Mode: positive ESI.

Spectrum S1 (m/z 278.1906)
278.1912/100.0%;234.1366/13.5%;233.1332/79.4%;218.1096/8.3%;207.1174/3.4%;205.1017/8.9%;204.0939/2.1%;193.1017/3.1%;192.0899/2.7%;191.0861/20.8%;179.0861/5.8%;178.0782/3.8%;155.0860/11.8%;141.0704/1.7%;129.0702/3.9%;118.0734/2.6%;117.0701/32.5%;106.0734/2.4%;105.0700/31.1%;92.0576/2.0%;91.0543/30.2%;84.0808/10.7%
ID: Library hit: Amitriptyline; C20H23N; [M+H]+; CN(C)CCC=C1c2ccccc2CCc2ccccc21. Belongs to Benzenoids > Dibenzocycloheptenes. Retention 10.0 min.
Peaks: 278.1912 C20H24N+ (precursor); 233.1332 C18H17+ (loss of C2H7N); 218.1096 C17H14+•; 207.1174 C16H15+ from *C=C1c2ccccc2CCc2ccccc21; 205.1017 C16H13+ from *C=C1c2ccccc2CCc2ccccc21; 193.1017 C15H13+ (loss of C5H11N); 191.0861 C15H11+ (loss of C5H13N); 179.0861 C14H11+ (loss of C6H13N); 155.0860 C12H11+; 141.0704 C11H9+; 129.0702 C10H9+; 117.0701 C9H9+; 105.0700 C8H9+; 91.0543 C7H7+ benzyl/tropylium; 84.0808 C5H10N+

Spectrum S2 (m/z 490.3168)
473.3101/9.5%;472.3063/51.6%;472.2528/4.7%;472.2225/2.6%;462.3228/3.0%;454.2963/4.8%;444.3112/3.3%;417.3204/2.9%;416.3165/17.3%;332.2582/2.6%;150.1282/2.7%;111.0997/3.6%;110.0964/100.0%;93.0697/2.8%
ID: Ion formula C28H44NO6+; adduct and structure open. Retention 9.8 min.
Peaks: 472.3063 C28H42NO5+ (loss of H2O); 454.2963 C28H40NO4+ (loss of 2 H2O); 416.3165 C26H42NO3+ (loss of C2H2O3); 110.0964 C7H12N+

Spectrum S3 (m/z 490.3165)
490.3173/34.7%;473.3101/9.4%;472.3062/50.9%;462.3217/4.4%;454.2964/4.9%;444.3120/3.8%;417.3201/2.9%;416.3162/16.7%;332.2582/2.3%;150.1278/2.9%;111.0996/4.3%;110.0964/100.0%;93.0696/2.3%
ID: Ion formula C28H44NO6+; adduct and structure open. Retention 9.8 min.
Peaks: 490.3173 C28H44NO6+ (precursor); 472.3062 C28H42NO5+ (loss of H2O); 462.3217 C27H44NO5+ (loss of CO); 454.2964 C28H40NO4+ (loss of 2 H2O); 416.3162 C26H42NO3+ (loss of C2H2O3); 110.0964 C7H12N+

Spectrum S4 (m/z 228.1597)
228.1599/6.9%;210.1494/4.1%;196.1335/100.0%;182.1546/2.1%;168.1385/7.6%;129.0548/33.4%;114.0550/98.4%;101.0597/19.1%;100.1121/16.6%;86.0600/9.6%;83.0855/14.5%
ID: Likely formula C12H21NO3 ([M+H]+, ion C12H22NO3+). Likely class: Fatty Acyls. Retention 9.6 min.
Peaks: 228.1599 C12H22NO3+ (precursor); 210.1494 C12H20NO2+ (loss of H2O); 196.1335 C11H18NO2+ (loss of CH4O); 168.1385 C10H18NO+ (loss of C2H4O2); 129.0548 C6H9O3+ (loss of C6H13N); 114.0550 C5H8NO2+; 101.0597 C5H9O2+; 100.1121 C6H14N+; 86.0600 C4H8NO+; 83.0855 C6H11+
Candidates for C12H21NO3 [M+H]+, with the chance of each: 0.16 COC(=O)CCCC(=O)NC1CCCCC1 (in silico); 0.84 not listed

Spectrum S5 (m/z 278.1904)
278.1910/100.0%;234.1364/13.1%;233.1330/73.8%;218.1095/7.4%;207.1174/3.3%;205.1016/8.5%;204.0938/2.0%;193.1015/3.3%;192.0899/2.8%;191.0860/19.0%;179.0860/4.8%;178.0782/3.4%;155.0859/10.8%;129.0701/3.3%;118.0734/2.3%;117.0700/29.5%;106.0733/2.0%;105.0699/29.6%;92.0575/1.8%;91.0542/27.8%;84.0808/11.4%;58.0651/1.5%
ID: Putatively Amitriptyline (C20H23N, [M+H]+): CN(C)CCC=C1c2ccccc2CCc2ccccc21. (Dibenzocycloheptenes). Retention 10.0 min.
Peaks: 278.1910 C20H24N+ (precursor); 233.1330 C18H17+ (loss of C2H7N); 218.1095 C17H14+•; 207.1174 C16H15+ from *C=C1c2ccccc2CCc2ccccc21; 205.1016 C16H13+ from *C=C1c2ccccc2CCc2ccccc21; 193.1015 C15H13+ (loss of C5H11N); 191.0860 C15H11+ (loss of C5H13N); 179.0860 C14H11+ (loss of C6H13N); 155.0859 C12H11+; 129.0701 C10H9+; 117.0700 C9H9+; 105.0699 C8H9+; 91.0542 C7H7+ benzyl/tropylium; 84.0808 C5H10N+; 58.0651 C3H8N+ dimethyliminium

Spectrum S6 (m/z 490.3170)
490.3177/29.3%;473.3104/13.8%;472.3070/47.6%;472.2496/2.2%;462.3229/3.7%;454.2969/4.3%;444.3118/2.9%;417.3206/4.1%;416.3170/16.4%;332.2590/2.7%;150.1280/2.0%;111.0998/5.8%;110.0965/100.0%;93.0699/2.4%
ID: Ion formula C28H44NO6+; adduct and structure open. Retention 9.6 min.
Peaks: 490.3177 C28H44NO6+ (precursor); 472.3070 C28H42NO5+ (loss of H2O); 416.3170 C26H42NO3+ (loss of C2H2O3); 110.0965 C7H12N+

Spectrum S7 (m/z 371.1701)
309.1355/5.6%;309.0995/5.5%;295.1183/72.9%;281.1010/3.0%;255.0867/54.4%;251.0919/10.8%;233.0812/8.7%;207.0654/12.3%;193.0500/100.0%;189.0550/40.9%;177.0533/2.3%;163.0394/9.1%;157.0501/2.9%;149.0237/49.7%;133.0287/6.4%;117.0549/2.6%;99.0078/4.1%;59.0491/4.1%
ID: Likely formula C18H26O8 ([M+H]+, ion C18H27O8+). Likely class: Benzene and substituted derivatives. Retention 9.8 min.
Peaks: 295.1183 C15H19O6+ (loss of C3H8O2); 255.0867 C12H15O6+; 251.0919 C13H15O5+; 207.0654 C11H11O4+; 193.0500 C10H9O4+; 189.0550 C11H9O3+; 163.0394 C9H7O3+; 149.0237 C8H5O3+; 133.0287 C8H5O2+; 99.0078 C4H3O3+; 59.0491 C3H7O+

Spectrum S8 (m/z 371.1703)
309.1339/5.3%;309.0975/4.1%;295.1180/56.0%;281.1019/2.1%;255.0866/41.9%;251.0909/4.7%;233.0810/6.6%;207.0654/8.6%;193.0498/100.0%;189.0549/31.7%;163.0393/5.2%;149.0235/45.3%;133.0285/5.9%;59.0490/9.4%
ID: Likely formula C18H26O8 ([M+H]+, ion C18H27O8+). Likely class: Benzene and substituted derivatives. Retention 10.0 min.
Peaks: 309.1339 C16H21O6+ (loss of C2H6O2); 309.0975 C15H17O7+ (loss of C3H10O); 295.1180 C15H19O6+ (loss of C3H8O2); 255.0866 C12H15O6+; 251.0909 C13H15O5+; 207.0654 C11H11O4+; 193.0498 C10H9O4+; 189.0549 C11H9O3+; 163.0393 C9H7O3+; 149.0235 C8H5O3+; 133.0285 C8H5O2+; 59.0490 C3H7O+

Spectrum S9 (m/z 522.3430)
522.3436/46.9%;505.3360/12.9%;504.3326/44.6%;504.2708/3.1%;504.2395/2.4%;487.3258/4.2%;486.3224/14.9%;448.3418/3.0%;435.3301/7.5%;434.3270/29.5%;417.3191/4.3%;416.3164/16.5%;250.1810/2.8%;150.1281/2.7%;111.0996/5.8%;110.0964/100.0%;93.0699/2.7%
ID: Ion formula probably C29H48NO7+. Retention 9.7 min.
Peaks: 522.3436 C29H48NO7+ (precursor); 504.3326 C29H46NO6+ (loss of H2O); 486.3224 C29H44NO5+ (loss of 2 H2O); 434.3270 C26H44NO4+ (loss of C3H4O3); 416.3164 C26H42NO3+; 110.0964 C7H12N+

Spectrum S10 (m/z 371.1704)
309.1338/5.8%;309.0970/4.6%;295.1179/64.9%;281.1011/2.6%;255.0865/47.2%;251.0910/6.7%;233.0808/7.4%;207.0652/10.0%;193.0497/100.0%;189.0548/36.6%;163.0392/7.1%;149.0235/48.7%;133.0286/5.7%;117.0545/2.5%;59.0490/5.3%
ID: Likely formula C18H26O8 ([M+H]+, ion C18H27O8+). Likely class: Benzene and substituted derivatives. Retention 9.9 min.
Peaks: 309.1338 C16H21O6+ (loss of C2H6O2); 309.0970 C15H17O7+ (loss of C3H10O); 295.1179 C15H19O6+ (loss of C3H8O2); 255.0865 C12H15O6+; 251.0910 C13H15O5+; 207.0652 C11H11O4+; 193.0497 C10H9O4+; 189.0548 C11H9O3+; 163.0392 C9H7O3+; 149.0235 C8H5O3+; 133.0286 C8H5O2+; 59.0490 C3H7O+

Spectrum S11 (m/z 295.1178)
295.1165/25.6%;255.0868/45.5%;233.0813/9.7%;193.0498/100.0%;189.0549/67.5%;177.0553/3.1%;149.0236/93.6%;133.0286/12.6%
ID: Ion formula C15H19O6+; adduct and structure open. Likely class: Benzene and substituted derivatives. Retention 10.0 min.
Peaks: 295.1165 C15H19O6+ (precursor); 255.0868 C12H15O6+ (loss of C3H4); 233.0813 C13H13O4+ (loss of C2H6O2); 193.0498 C10H9O4+; 189.0549 C11H9O3+; 149.0236 C8H5O3+; 133.0286 C8H5O2+

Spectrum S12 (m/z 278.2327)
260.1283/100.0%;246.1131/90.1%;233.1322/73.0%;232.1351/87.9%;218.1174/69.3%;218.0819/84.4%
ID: No annotation. Retention 9.5 min.

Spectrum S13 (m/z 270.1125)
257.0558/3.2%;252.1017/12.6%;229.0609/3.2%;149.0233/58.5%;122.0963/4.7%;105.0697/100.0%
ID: Likely formula C16H15NO3 ([M+H]+, ion C16H16NO3+). Likely class: Benzene and substituted derivatives. Retention 9.7 min.
Peaks: 252.1017 C16H14NO2+ (loss of H2O); 149.0233 C8H5O3+; 122.0963 C8H12N+; 105.0697 C8H9+
Candidates for C16H15NO3 [M+H]+, with the chance of each: 0.48 N-Phenethyl-phthalamic acid, O=C(O)c1ccccc1C(=O)NCCc1ccccc1; 0.52 not listed

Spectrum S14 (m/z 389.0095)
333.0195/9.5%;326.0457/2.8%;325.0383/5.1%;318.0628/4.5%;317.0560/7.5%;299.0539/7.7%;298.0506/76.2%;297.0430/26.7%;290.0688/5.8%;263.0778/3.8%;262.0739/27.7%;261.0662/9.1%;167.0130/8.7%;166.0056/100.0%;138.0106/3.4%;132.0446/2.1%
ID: Likely formula C18H10Cl2N2O4 ([M+H]+, ion C18H11Cl2N2O4+). Retention 9.7 min.
Peaks: 333.0195 C16H11Cl2N2O2+ (loss of C2O2); 325.0383 C17H10ClN2O3+ (loss of CHClO); 298.0506 C16H11ClN2O2+•; 297.0430 C16H10ClN2O2+ (loss of C2HClO2); 262.0739 C16H10N2O2+•; 261.0662 C16H9N2O2+; 166.0056 C8H5ClNO+

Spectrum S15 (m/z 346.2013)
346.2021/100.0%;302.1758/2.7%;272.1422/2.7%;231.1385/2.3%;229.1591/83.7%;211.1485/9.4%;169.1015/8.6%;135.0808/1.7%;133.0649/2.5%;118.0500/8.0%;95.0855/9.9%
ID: Ion formula C20H28NO4+; adduct and structure open. Retention 10.0 min.
Peaks: 346.2021 C20H28NO4+ (precursor); 229.1591 C16H21O+; 211.1485 C16H19+; 169.1015 C13H13+; 118.0500 C4H8NO3+; 95.0855 C7H11+

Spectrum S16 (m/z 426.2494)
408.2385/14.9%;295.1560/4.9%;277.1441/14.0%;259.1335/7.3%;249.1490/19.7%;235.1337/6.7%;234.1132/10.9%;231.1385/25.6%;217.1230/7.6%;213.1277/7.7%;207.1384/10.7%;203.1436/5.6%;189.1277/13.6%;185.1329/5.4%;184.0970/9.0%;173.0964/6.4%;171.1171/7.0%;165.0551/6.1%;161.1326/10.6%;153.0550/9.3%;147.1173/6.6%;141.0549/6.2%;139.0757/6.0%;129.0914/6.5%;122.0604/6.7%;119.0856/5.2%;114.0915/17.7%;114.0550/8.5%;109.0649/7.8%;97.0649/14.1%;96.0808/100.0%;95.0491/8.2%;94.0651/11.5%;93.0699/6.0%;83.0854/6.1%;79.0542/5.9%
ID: Ion formula C22H36NO7+; adduct and structure open. Retention 9.6 min.
Peaks: 408.2385 C22H34NO6+ (loss of H2O); 277.1441 C16H21O4+; 249.1490 C15H21O3+; 235.1337 C14H19O3+; 234.1132 C13H16NO3+; 231.1385 C15H19O2+; 217.1230 C14H17O2+; 213.1277 C15H17O+; 207.1384 C13H19O2+; 203.1436 C14H19O+; 189.1277 C13H17O+; 185.1329 C14H17+; 184.0970 C9H14NO3+; 173.0964 C12H13O+; 171.1171 C13H15+; 165.0551 C9H9O3+; 161.1326 C12H17+; 153.0550 C8H9O3+; 147.1173 C11H15+; 141.0549 C7H9O3+; 139.0757 C8H11O2+; 129.0914 C7H13O2+; 122.0604 C7H8NO+; 119.0856 C9H11+; 114.0915 C6H12NO+; 114.0550 C5H8NO2+; 109.0649 C7H9O+; 97.0649 C6H9O+; 96.0808 C6H10N+; 95.0491 C6H7O+; 94.0651 C6H8N+; 93.0699 C7H9+; 83.0854 C6H11+; 79.0542 C6H7+

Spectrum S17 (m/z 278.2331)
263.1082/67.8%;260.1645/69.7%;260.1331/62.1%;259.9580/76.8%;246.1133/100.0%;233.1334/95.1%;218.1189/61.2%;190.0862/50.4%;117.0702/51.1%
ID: Unassigned. Retention 9.6 min.

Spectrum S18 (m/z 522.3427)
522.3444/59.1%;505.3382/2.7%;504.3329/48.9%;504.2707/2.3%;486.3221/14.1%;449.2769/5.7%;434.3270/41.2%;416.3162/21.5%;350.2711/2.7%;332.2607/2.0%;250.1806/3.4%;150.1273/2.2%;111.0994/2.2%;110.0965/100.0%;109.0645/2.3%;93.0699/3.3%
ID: Ion formula C29H48NO7+; adduct and structure open. Retention 9.8 min.
Peaks: 522.3444 C29H48NO7+ (precursor); 504.3329 C29H46NO6+ (loss of H2O); 486.3221 C29H44NO5+ (loss of 2 H2O); 434.3270 C26H44NO4+ (loss of C3H4O3); 416.3162 C26H42NO3+; 110.0965 C7H12N+

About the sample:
Source given for the study: environmental samples
Acquired on: Q Exactive
Preparation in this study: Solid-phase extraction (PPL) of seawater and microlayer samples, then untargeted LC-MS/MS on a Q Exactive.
Material: total organic matter
Setting: seaspray mesocosm
Extract: solid-phase extraction (PPL)
Project: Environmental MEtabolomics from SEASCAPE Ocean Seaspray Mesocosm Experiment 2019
Tags: Environmental Metabolomics, Seaspray Aerosol, DOM, Dissolved Organic Matter, Exometabolome
